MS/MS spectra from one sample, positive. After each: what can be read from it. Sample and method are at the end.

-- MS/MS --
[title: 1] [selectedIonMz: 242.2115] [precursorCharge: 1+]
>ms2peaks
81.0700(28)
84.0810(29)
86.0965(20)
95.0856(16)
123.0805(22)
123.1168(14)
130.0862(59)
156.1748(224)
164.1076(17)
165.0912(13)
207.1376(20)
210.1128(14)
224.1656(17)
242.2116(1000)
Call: Composition C14H28NO2+; not identified further. Estimated probability 0.94. Retention time: 6.1 min.
Peaks: 242.2116 = precursor; 156.1748 = C10H22N+; 130.0862 = C6H12NO2+; 123.1168 = C9H15+; 123.0805 = C8H11O+; 95.0856 = C7H11+; 86.0965 = C5H12N+; 84.0810 = C5H10N+; 81.0700 = C6H9+

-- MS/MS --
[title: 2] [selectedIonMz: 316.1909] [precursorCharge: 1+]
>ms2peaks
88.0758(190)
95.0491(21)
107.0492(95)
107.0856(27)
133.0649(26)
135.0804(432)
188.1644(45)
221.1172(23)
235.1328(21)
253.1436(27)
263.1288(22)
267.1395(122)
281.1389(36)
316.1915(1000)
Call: Likely formula C19H25NO3 ([M+H]+, ion C19H26NO3+). Estimated probability 0.97. Retention time: 6.2 min.
Peaks: 316.1915 = precursor; 235.1328 = C14H19O3+; 221.1172 = C13H17O3+; 135.0804 = C9H11O+; 133.0649 = C9H9O+; 107.0856 = C8H11+; 107.0492 = C7H7O+; 95.0491 = C6H7O+; 88.0758 = C4H10NO+

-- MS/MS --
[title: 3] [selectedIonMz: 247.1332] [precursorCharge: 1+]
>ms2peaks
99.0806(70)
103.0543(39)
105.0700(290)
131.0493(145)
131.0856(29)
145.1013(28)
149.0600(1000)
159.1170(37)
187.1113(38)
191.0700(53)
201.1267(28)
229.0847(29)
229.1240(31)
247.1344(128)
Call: Composition C15H19O3+; not identified further. Estimated probability 1.00. Retention time: 6.3 min.
Peaks: 247.1344 = precursor; 191.0700 = C11H11O3+; 149.0600 = C9H9O2+; 131.0493 = C9H7O+; 105.0700 = C8H9+; 99.0806 = C6H11O+

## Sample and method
Source given for the study: environmental samples
Acquired on: Q Exactive
Material: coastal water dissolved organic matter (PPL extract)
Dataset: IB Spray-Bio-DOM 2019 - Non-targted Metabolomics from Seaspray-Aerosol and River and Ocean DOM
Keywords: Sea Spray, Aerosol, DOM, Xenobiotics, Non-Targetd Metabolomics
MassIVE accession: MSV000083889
